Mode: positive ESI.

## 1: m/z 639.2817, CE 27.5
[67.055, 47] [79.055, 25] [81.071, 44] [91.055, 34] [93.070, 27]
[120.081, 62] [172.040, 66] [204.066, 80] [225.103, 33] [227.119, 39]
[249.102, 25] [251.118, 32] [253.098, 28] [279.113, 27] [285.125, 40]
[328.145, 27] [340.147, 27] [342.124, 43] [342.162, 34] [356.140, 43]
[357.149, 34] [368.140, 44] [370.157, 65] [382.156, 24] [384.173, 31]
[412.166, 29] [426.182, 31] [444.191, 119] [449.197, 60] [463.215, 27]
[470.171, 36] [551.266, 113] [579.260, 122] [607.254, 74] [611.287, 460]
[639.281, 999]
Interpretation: Likely formula C36H38N4O7 ([M+H]+, ion C36H39N4O7+). Confidence 0.94.
Fragment ions: 67.055 = C5H7+ | 79.055 = C6H7+ | 81.071 = C6H9+ | 91.055 = C7H7+ | 93.070 = C7H9+ | 120.081 = C8H10N+ | 172.040 = C10H6NO2+ | 204.066 = C11H10NO3+ | 225.103 = C14H13N2O+ | 227.119 = C14H15N2O+ | 249.102 = C16H13N2O+ | 251.118 = C16H15N2O+ | 253.098 = C15H13N2O2+ | 279.113 = C17H15N2O2+ | 328.145 = C21H18N3O+ | 342.124 = C21H16N3O2+ | 356.140 = C22H18N3O2+ | 357.149 = C24H21O3+ | 368.140 = C23H18N3O2+ | 370.157 = C23H20N3O2+ | 382.156 = C24H20N3O2+ | 412.166 = C25H22N3O3+ | 426.182 = C26H24N3O3+ | 444.191 = C23H28N2O7+• | 449.197 = C27H29O6+ loss of C9H10N4O | 463.215 = C29H27N4O2+ loss of C7H12O5 | 470.171 = C27H24N3O5+ loss of C9H15NO2 | 551.266 = C33H35N4O4+ loss of C3H4O3 | 579.260 = C34H35N4O5+ loss of C2H4O2 | 611.287 = C35H39N4O6+ loss of CO | 639.281 = C36H39N4O7+ (precursor)

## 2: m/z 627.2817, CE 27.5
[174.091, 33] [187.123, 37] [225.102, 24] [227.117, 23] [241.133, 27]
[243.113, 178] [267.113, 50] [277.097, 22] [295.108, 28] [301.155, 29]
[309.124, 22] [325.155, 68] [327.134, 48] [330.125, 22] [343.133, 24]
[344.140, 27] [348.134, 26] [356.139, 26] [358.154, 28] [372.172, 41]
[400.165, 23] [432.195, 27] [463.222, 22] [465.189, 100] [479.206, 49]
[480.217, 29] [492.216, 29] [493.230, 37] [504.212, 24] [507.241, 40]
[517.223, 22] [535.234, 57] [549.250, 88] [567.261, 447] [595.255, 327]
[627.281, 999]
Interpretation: Likely formula C35H38N4O7 ([M+H]+, ion C35H39N4O7+). Confidence 0.98.
Possible structures for C35H38N4O7 [M+H]+ (probability): C=CC1=C(C)C(=CC2=NC(=C3c4[nH]c(Cc5[nH]c(C=O)c(C)c5CC)c(C)c4C(=O)C3C(=O)OC)C(CCC(=O)O)C2C)NC1=O 0.11 | none of these 0.89
Fragment ions: 174.091 = C11H12NO+ | 187.123 = C12H15N2+ | 225.102 = C14H13N2O+ | 241.133 = C15H17N2O+ | 243.113 = C14H15N2O2+ | 267.113 = C16H15N2O2+ | 277.097 = C17H13N2O2+ | 295.108 = C17H15N2O3+ | 301.155 = C17H21N2O3+ | 309.124 = C18H17N2O3+ | 325.155 = C19H21N2O3+ | 327.134 = C18H19N2O4+ | 330.125 = C20H16N3O2+ | 344.140 = C21H18N3O2+ | 348.134 = C20H18N3O3+ | 356.139 = C22H18N3O2+ | 372.172 = C23H22N3O2+ | 400.165 = C24H22N3O3+ | 463.222 = C22H31N4O7+ loss of C13H8 | 479.206 = C26H29N3O6+• | 480.217 = C31H30NO4+ loss of C4H9N3O3 | 507.241 = C31H31N4O3+ loss of C4H8O4 | 517.223 = C31H33O7+ loss of C4H6N4 | 535.234 = C32H31N4O4+ loss of C3H8O3 | 549.250 = C33H33N4O4+ loss of C2H6O3 | 567.261 = C33H35N4O5+ loss of C2H4O2 | 595.255 = C34H35N4O6+ loss of CH4O | 627.281 = C35H39N4O7+ (precursor)

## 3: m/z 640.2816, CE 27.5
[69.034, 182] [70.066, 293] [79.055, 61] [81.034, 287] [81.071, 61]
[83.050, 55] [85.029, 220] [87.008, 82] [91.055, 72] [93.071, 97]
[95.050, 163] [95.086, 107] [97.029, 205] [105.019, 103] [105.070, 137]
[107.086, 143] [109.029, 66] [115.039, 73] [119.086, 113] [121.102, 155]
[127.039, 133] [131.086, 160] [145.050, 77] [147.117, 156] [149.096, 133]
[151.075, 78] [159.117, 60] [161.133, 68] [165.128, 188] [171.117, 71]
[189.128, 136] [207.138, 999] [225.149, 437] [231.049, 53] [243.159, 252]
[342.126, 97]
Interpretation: Ion formula C27H46NO16+; adduct and structure open. Confidence 0.99.
Fragment ions: 69.034 = C4H5O+ | 79.055 = C6H7+ | 81.034 = C5H5O+ | 81.071 = C6H9+ | 83.050 = C5H7O+ | 85.029 = C4H5O2+ | 87.008 = C3H3O3+ | 91.055 = C7H7+ | 93.071 = C7H9+ | 95.050 = C6H7O+ | 95.086 = C7H11+ | 97.029 = C5H5O2+ | 105.019 = C3H5O4+ | 105.070 = C8H9+ | 107.086 = C8H11+ | 109.029 = C6H5O2+ | 115.039 = C5H7O3+ | 119.086 = C9H11+ | 121.102 = C9H13+ | 127.039 = C6H7O3+ | 131.086 = C10H11+ | 145.050 = C6H9O4+ | 147.117 = C11H15+ | 149.096 = C10H13O+ | 151.075 = C9H11O2+ | 159.117 = C12H15+ | 161.133 = C12H17+ | 165.128 = C11H17O+ | 171.117 = C13H15+ | 189.128 = C13H17O+ | 207.138 = C13H19O2+ | 225.149 = C13H21O3+ | 243.159 = C13H23O4+

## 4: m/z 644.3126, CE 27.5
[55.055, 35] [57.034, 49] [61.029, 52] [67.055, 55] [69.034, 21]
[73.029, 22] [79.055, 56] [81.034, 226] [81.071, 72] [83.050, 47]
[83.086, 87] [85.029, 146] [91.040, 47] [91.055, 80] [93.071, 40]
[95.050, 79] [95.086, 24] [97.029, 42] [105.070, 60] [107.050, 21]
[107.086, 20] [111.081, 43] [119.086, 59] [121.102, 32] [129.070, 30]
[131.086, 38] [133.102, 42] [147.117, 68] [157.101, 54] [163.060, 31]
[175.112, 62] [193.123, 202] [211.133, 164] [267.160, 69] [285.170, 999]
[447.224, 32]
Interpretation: Likely formula C27H46O16 ([M+NH4]+, ion C27H50NO16+). Confidence 0.99.
Fragment ions: 57.034 = C3H5O+ | 61.029 = C2H5O2+ | 67.055 = C5H7+ | 79.055 = C6H7+ | 81.034 = C5H5O+ | 81.071 = C6H9+ | 83.050 = C5H7O+ | 83.086 = C6H11+ | 85.029 = C4H5O2+ | 91.040 = C3H7O3+ | 91.055 = C7H7+ | 93.071 = C7H9+ | 95.050 = C6H7O+ | 97.029 = C5H5O2+ | 105.070 = C8H9+ | 111.081 = C7H11O+ | 119.086 = C9H11+ | 133.102 = C10H13+ | 147.117 = C11H15+ | 157.101 = C12H13+ | 175.112 = C12H15O+ | 193.123 = C12H17O2+ | 211.133 = C12H19O3+ | 267.160 = C15H23O4+ | 285.170 = C15H25O5+

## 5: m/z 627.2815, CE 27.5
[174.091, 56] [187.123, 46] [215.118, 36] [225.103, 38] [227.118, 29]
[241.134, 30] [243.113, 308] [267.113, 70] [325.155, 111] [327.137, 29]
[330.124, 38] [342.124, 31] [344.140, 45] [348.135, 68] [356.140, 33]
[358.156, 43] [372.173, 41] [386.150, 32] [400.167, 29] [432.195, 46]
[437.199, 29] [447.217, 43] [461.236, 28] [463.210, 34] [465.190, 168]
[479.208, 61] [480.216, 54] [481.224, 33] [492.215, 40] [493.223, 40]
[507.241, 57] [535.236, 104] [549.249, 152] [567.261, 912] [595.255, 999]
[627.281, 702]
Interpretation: Likely formula C35H38N4O7 ([M+H]+, ion C35H39N4O7+). Confidence 0.98.
Possible structures for C35H38N4O7 [M+H]+ (probability): C=CC1=C(C)C(=CC2=NC(=C3c4[nH]c(Cc5[nH]c(C=O)c(C)c5CC)c(C)c4C(=O)C3C(=O)OC)C(CCC(=O)O)C2C)NC1=O 0.11 | none of these 0.89
Fragment ions: 174.091 = C11H12NO+ | 187.123 = C12H15N2+ | 243.113 = C14H15N2O2+ | 267.113 = C16H15N2O2+ | 325.155 = C19H21N2O3+ | 344.140 = C21H18N3O2+ | 348.135 = C20H18N3O3+ | 358.156 = C22H20N3O2+ | 447.217 = C28H31O5+ loss of C7H8N4O2 | 465.190 = C25H27N3O6+• | 492.215 = C27H30N3O6+ loss of C8H9NO | 493.223 = C29H33O7+ loss of C6H6N4 | 507.241 = C31H31N4O3+ loss of C4H8O4 | 535.236 = C32H31N4O4+ loss of C3H8O3 | 549.249 = C33H33N4O4+ loss of C2H6O3 | 567.261 = C33H35N4O5+ loss of C2H4O2 | 595.255 = C34H35N4O6+ loss of CH4O | 627.281 = C35H39N4O7+ (precursor)

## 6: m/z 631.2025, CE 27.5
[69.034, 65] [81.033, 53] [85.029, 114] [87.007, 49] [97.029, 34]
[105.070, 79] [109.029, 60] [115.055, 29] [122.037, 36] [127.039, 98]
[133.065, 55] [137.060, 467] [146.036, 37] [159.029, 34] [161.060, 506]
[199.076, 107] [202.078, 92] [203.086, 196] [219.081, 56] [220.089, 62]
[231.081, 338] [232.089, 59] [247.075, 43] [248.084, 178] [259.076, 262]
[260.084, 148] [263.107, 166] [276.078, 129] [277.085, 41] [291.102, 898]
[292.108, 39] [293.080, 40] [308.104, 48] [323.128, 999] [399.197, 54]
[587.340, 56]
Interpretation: Ion formula C31H35O14+; adduct and structure open. Confidence 0.97.
Fragment ions: 69.034 = C4H5O+ | 81.033 = C5H5O+ | 85.029 = C4H5O2+ | 87.007 = C3H3O3+ | 105.070 = C8H9+ | 109.029 = C6H5O2+ | 127.039 = C6H7O3+ | 133.065 = C9H9O+ | 137.060 = C8H9O2+ | 161.060 = C10H9O2+ | 199.076 = C13H11O2+ | 203.086 = C16H11+ | 219.081 = C16H11O+ | 231.081 = C17H11O+ | 247.075 = C17H11O2+ | 248.084 = C17H12O2+• | 259.076 = C18H11O2+ | 260.084 = C18H12O2+• | 263.107 = C18H15O2+ | 276.078 = C18H12O3+• | 291.102 = C19H15O3+ | 323.128 = C20H19O4+ | 399.197 = C27H27O3+

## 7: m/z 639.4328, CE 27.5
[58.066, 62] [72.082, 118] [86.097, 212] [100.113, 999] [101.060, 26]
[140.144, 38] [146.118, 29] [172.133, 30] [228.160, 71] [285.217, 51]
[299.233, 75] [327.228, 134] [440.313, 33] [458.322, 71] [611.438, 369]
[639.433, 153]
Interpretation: Likely formula C33H58N4O8 ([M+H]+, ion C33H59N4O8+). Likely class: Peptidomimetics. Confidence 0.99.
Possible structures for C33H58N4O8 [M+H]+ (probability): Sporidesmolide-I, CC(C)CC1N=C(O)C(C(C)C)N=C(O)C(C(C)C)OC(=O)C(CC(C)C)N(C)C(=O)C(C(C)C)N=C(O)C(C(C)C)OC1=O 0.30 | CC(C)CC1NC(=O)C(C(C)C)NC(=O)CC(C)COC(=O)C(CC(C)C)N(C)C(=O)C(C(C)C)NC(=O)C(C(C)C)OC1=O 0.15 | none of these 0.55
Fragment ions: 58.066 = C3H8N+ | 72.082 = C4H10N+ | 86.097 = C5H12N+ | 100.113 = C6H14N+ | 228.160 = C12H22NO3+ | 285.217 = C15H29N2O3+ | 299.233 = C16H31N2O3+ | 327.228 = C17H31N2O4+ | 458.322 = C23H44N3O6+ loss of C10H15NO2 | 611.438 = C32H59N4O7+ loss of CO | 639.433 = C33H59N4O8+ (precursor)

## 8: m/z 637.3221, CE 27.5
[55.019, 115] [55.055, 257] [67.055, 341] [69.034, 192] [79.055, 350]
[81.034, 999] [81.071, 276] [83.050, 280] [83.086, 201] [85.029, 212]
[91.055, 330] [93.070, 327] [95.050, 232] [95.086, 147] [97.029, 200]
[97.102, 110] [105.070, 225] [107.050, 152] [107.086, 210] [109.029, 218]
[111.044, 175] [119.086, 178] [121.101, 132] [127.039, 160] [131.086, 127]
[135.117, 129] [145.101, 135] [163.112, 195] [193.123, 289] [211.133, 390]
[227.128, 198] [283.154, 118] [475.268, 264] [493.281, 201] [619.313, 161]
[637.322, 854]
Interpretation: Tentative composition C33H49O12+. Confidence 0.56.
Fragment ions: 55.019 = C3H3O+ | 55.055 = C4H7+ | 67.055 = C5H7+ | 69.034 = C4H5O+ | 79.055 = C6H7+ | 81.034 = C5H5O+ | 81.071 = C6H9+ | 83.050 = C5H7O+ | 83.086 = C6H11+ | 85.029 = C4H5O2+ | 91.055 = C7H7+ | 93.070 = C7H9+ | 95.050 = C6H7O+ | 95.086 = C7H11+ | 97.029 = C5H5O2+ | 97.102 = C7H13+ | 105.070 = C8H9+ | 107.050 = C7H7O+ | 107.086 = C8H11+ | 109.029 = C6H5O2+ | 111.044 = C6H7O2+ | 119.086 = C9H11+ | 121.101 = C9H13+ | 127.039 = C6H7O3+ | 131.086 = C10H11+ | 135.117 = C10H15+ | 145.101 = C11H13+ | 163.112 = C11H15O+ | 193.123 = C12H17O2+ | 211.133 = C12H19O3+ | 227.128 = C12H19O4+ | 283.154 = C15H23O5+ | 493.281 = C27H41O8+ loss of C6H8O4 | 619.313 = C33H47O11+ loss of H2O | 637.322 = C33H49O12+ (precursor)

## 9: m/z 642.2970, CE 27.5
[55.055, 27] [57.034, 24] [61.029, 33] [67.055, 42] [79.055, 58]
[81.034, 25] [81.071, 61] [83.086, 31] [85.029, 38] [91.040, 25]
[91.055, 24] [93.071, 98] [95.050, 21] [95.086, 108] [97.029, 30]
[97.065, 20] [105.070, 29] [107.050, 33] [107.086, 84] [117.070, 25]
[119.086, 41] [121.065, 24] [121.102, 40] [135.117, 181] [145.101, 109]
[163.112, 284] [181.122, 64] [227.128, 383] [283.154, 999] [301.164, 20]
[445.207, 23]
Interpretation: Ion formula C27H48NO16+; adduct and structure open. Confidence 0.99.
Fragment ions: 67.055 = C5H7+ | 79.055 = C6H7+ | 81.071 = C6H9+ | 93.071 = C7H9+ | 95.086 = C7H11+ | 107.086 = C8H11+ | 119.086 = C9H11+ | 121.102 = C9H13+ | 135.117 = C10H15+ | 145.101 = C11H13+ | 163.112 = C11H15O+ | 181.122 = C11H17O2+ | 227.128 = C12H19O4+ | 283.154 = C15H23O5+

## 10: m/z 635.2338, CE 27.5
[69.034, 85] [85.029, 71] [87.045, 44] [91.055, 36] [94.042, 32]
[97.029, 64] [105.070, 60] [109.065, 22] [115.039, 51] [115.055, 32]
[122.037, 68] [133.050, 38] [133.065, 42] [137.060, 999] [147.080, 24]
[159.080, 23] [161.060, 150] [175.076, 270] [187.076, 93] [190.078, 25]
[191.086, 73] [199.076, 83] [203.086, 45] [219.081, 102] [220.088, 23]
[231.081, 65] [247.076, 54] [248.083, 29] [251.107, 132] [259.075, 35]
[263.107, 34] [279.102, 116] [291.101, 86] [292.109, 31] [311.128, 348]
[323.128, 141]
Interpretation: Ion formula C31H39O14+; adduct and structure open. Confidence 1.00.
Fragment ions: 69.034 = C4H5O+ | 85.029 = C4H5O2+ | 87.045 = C4H7O2+ | 97.029 = C5H5O2+ | 105.070 = C8H9+ | 115.039 = C5H7O3+ | 133.065 = C9H9O+ | 137.060 = C8H9O2+ | 161.060 = C10H9O2+ | 175.076 = C11H11O2+ | 187.076 = C12H11O2+ | 191.086 = C15H11+ | 199.076 = C13H11O2+ | 203.086 = C16H11+ | 219.081 = C16H11O+ | 231.081 = C17H11O+ | 247.076 = C17H11O2+ | 251.107 = C17H15O2+ | 279.102 = C18H15O3+ | 291.101 = C19H15O3+ | 311.128 = C19H19O4+ | 323.128 = C20H19O4+

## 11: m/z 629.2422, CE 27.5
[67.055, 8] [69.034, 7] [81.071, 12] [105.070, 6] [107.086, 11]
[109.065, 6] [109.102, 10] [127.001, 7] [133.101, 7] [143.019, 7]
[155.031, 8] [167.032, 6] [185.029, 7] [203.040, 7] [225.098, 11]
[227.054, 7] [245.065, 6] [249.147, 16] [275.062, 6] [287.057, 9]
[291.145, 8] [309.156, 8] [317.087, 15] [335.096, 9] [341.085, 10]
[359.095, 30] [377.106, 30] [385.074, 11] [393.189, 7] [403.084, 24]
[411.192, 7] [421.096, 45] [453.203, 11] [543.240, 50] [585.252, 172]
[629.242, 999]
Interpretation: Likely formula C27H42O15 ([M+Na]+, ion C27H42NaO15+). Confidence 0.98.
Fragment ions: 67.055 = C5H7+ | 69.034 = C4H5O+ | 81.071 = C6H9+ | 107.086 = C8H11+ | 109.102 = C8H13+ | 127.001 = C3H4NaO4+ | 133.101 = C10H13+ | 143.019 = C2H7O7+ | 155.031 = C5H8NaO4+ | 185.029 = C4H9O8+ | 203.040 = C4H11O9+ | 225.098 = C8H17O7+ | 227.054 = C8H12NaO6+ | 249.147 = C13H22NaO3+ | 291.145 = C13H23O7+ | 309.156 = C13H25O8+ | 317.087 = C13H17O9+ | 335.096 = C11H20NaO10+ | 341.085 = C13H18NaO9+ | 359.095 = C13H20NaO10+ | 377.106 = C13H22NaO11+ | 385.074 = C14H18NaO11+ | 393.189 = C19H30NaO7+ | 421.096 = C14H22NaO13+ | 585.252 = C26H42NaO13+ loss of CO2 | 629.242 = C27H42NaO15+ (precursor)

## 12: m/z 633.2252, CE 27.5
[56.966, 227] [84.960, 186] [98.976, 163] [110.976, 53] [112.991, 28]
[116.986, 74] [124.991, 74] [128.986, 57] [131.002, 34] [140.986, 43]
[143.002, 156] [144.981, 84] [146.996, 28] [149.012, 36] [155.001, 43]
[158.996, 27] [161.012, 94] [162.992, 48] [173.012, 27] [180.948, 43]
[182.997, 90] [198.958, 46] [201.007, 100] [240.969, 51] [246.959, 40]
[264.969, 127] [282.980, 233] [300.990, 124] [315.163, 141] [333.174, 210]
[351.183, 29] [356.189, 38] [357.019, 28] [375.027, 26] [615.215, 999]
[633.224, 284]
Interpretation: Unassigned.

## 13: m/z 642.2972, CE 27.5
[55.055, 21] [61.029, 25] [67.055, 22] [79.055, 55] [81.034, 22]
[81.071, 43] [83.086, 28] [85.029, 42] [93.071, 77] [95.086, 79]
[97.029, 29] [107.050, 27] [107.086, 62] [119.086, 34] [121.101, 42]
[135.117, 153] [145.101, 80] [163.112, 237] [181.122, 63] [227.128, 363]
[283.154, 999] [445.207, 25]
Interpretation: Ion formula C27H48NO16+; adduct and structure open. Confidence 0.99.
Fragment ions: 79.055 = C6H7+ | 81.071 = C6H9+ | 85.029 = C4H5O2+ | 93.071 = C7H9+ | 95.086 = C7H11+ | 107.086 = C8H11+ | 121.101 = C9H13+ | 135.117 = C10H15+ | 145.101 = C11H13+ | 163.112 = C11H15O+ | 181.122 = C11H17O2+ | 227.128 = C12H19O4+ | 283.154 = C15H23O5+

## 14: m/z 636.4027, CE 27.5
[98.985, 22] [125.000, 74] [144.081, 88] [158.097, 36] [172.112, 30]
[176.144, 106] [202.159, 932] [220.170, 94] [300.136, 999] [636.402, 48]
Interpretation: Best formula C35H58NO7P as [M+H]+; not identified further.
Fragment ions: 125.000 = C2H6O4P+ | 144.081 = C10H10N+ | 176.144 = C12H18N+ | 202.159 = C14H20N+ | 220.170 = C14H22NO+ | 300.136 = C14H23NO4P+ | 636.402 = C35H59NO7P+ (precursor)

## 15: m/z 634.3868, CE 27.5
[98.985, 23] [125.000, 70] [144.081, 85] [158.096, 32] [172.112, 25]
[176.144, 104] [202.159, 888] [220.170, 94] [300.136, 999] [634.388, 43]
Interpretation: Formula only (level 4): C35H56NO7P, [M+H]+.
Fragment ions: 125.000 = C2H6O4P+ | 144.081 = C10H10N+ | 176.144 = C12H18N+ | 202.159 = C14H20N+ | 220.170 = C14H22NO+ | 300.136 = C14H23NO4P+ | 634.388 = C35H57NO7P+ (precursor)

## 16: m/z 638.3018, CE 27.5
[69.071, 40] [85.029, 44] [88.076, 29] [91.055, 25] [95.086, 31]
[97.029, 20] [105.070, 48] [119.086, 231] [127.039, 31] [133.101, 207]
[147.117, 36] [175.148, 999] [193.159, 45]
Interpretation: Likely formula C28H44O15 ([M+NH4]+, ion C28H48NO15+). Confidence 0.99.
Fragment ions: 69.071 = C5H9+ | 85.029 = C4H5O2+ | 105.070 = C8H9+ | 119.086 = C9H11+ | 133.101 = C10H13+ | 175.148 = C13H19+ | 193.159 = C13H21O+

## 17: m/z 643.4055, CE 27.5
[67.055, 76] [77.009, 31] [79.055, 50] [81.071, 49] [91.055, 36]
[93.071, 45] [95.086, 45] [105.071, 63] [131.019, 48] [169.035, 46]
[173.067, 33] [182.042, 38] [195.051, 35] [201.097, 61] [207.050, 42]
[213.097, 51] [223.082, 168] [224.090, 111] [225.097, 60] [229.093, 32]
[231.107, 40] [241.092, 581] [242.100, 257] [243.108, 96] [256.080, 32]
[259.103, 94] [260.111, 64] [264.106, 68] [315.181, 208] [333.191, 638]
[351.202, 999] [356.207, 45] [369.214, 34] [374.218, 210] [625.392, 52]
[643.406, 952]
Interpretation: No annotation.

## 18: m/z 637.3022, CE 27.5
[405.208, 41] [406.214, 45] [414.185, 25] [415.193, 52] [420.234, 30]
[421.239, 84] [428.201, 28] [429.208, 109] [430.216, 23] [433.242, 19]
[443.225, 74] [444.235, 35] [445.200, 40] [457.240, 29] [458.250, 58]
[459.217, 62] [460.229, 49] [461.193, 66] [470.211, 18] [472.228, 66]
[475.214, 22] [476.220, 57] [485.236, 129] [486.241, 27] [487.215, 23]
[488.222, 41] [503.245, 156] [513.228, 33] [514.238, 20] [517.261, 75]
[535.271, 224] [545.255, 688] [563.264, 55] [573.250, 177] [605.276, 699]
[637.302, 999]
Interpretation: Likely formula C37H40N4O6 ([M+H]+, ion C37H41N4O6+). Confidence 0.94.
Possible structures for C37H40N4O6 [M+H]+ (probability): C=Cc1c(C)c2cc3nc(c(CC(=O)OC)c4nc(cc5[nH]c(cc1[nH]2)c(C)c5CC)C(C)=C4C(=O)OC)C(=CCC(=O)OC)C3C 0.26 | C=Cc1c(C)c2cc3nc(c(CCC(=O)OC)c4nc(cc5[nH]c(cc1[nH]2)c(C)c5CC)C(C)=C4C(=O)OC)C(CCC(=O)O)=C3C 0.03 | none of these 0.71
Fragment ions: 406.214 = C24H28N3O3+ | 420.234 = C30H30NO+ | 428.201 = C31H26NO+ | 443.225 = C30H27N4+ loss of C7H14O6 | 457.240 = C31H29N4+ loss of C6H12O6 | 458.250 = C33H32NO+ loss of C4H9N3O5 | 459.217 = C29H31O5+ loss of C8H10N4O | 460.229 = C32H30NO2+ loss of C5H11N3O4 | 472.228 = C33H30NO2+ loss of C4H11N3O4 | 476.220 = C27H30N3O5+ loss of C10H11NO | 485.236 = C32H29N4O+ loss of C5H12O5 | 513.228 = C32H33O6+ loss of C5H8N4 | 535.271 = C33H35N4O3+ loss of C4H6O3 | 545.255 = C34H33N4O3+ loss of C3H8O3 | 573.250 = C35H33N4O4+ loss of C2H8O2 | 605.276 = C36H37N4O5+ loss of CH4O | 637.302 = C37H41N4O6+ (precursor)

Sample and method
Study organism: Calystegia hederacea
Mass spectrometer: Q Exactive
Study: Reference metabolome of Calystegia hederacea, several tissues, redundant spectra removed
